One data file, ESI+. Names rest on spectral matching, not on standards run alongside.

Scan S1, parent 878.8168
[46.0655,100]
[47.0680,5]
[67.0547,5] C5H7+
[158.9613,6]
[226.9482,12]
[265.2461,5]
[577.5168,41] C37H69O4+
[579.5292,34]
[605.5494,45] C39H73O4+
[878.8155,18] C55H108NO6+ (precursor)
Annotation: Ion formula C55H108NO6+; adduct and structure open. Likely class: Glycerolipids.

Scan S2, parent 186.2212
[41.0392,25] C3H5+
[43.0556,5]
[57.0701,32] C4H9+
[74.0965,21] C4H12N+
[104.0534,4]
[128.1454,6]
[130.1588,59] C8H20N+ (loss of C4H8)
[136.9879,4]
[154.8677,3]
[186.2209,100] C12H28N+ (precursor)
Annotation: Ion formula C12H28N+; adduct and structure open. Likely class: Organonitrogen compounds.

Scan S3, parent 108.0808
[41.0380,9] C3H5+ (loss of C4H5N)
[53.0391,1]
[65.0385,9] C5H5+ (loss of C2H5N)
[66.0461,3]
[67.0538,19] C5H7+ (loss of C2H3N)
[79.0524,2]
[80.0479,1]
[81.0702,4]
[92.0499,15] C6H6N+ (loss of CH4)
[108.0804,100] C7H10N+ (precursor)
Annotation: Neutral formula C7H9N ([M+H]+); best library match 2,6-Dimethylpyridine, SMILES Cc1cccc(C)n1.

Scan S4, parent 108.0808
[41.0383,15] C3H5+ (loss of C4H5N)
[42.0337,2] C2H4N+ (loss of C5H6)
[53.0390,2]
[65.0387,37] C5H5+ (loss of C2H5N)
[66.0458,2]
[67.0545,32] C5H7+ (loss of C2H3N)
[67.0779,1]
[92.0490,11] C6H6N+ (loss of CH4)
[93.0576,3]
[108.0808,100] C7H10N+ (precursor)
Annotation: [M+H]+, C7H9N, Cc1cccc(C)n1, 2,6-Dimethylpyridine [level 2].

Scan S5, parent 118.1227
[44.0499,100] C2H6N+ (loss of C4H10O)
[45.0339,56] C2H5O+ (loss of C4H11N)
[46.0653,11] C2H8N+ (loss of C4H8O)
[58.0656,18] C3H8N+ (loss of C3H8O)
[59.0732,16]
[72.0810,85] C4H10N+ (loss of C2H6O)
[74.0960,26] C4H12N+ (loss of C2H4O)
[90.0912,4]
[100.1118,40] C6H14N+ (loss of H2O)
[118.1221,35] C6H16NO+ (precursor)
Annotation: [M+H]+ of N,N-Diethylethanolamine (C6H15NO); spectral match. CCN(CC)CCO. Belongs to Organic nitrogen compounds > Organonitrogen compounds.

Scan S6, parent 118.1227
[44.0501,100] C2H6N+ (loss of C4H10O)
[45.0340,37] C2H5O+ (loss of C4H11N)
[46.0660,6] C2H8N+ (loss of C4H8O)
[58.0658,12] C3H8N+ (loss of C3H8O)
[59.0734,16]
[70.0648,5] C4H8N+ (loss of C2H8O)
[72.0810,63] C4H10N+ (loss of C2H6O)
[74.0968,14] C4H12N+ (loss of C2H4O)
[100.1120,65] C6H14N+ (loss of H2O)
[118.1226,27] C6H16NO+ (precursor)
Annotation: [M+H]+ of N,N-Diethylethanolamine (C6H15NO); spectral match. CCN(CC)CCO. (Organic nitrogen compounds / Organonitrogen compounds).

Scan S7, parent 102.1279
[44.0504,26]
[46.0657,71] C2H8N+ (loss of C4H8)
[55.9578,3]
[57.0699,11] C4H9+ (loss of C2H7N)
[57.9345,3]
[58.0655,100] C3H8N+ (loss of C3H8)
[72.0813,24] C4H10N+ (loss of C2H6)
[73.9384,5]
[74.0970,85] C4H12N+ (loss of C2H4)
[102.1281,95] C6H16N+ (precursor)
Annotation: Ion formula C6H16N+; adduct and structure open. Likely class: Organonitrogen compounds.

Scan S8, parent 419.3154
[43.0544,13] C3H7+
[57.0699,36] C4H9+
[64.9781,5]
[71.0860,93] C5H11+
[85.1013,100] C6H13+
[149.0222,100] C8H5O3+
[150.0279,8]
[196.8917,7]
[292.8209,9]
[293.9098,8]
Annotation: C26H42O4, seen as [M+H]+. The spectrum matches Bis(3,5,5-trimethylhexyl) phthalate, CC(CCOC(=O)c1ccccc1C(=O)OCCC(C)CC(C)(C)C)CC(C)(C)C (MSI level 2). Isomers are not excluded.

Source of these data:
Sample origin: Homo sapiens
Instrument: 6545 Q-TOF LC/MS
Dataset: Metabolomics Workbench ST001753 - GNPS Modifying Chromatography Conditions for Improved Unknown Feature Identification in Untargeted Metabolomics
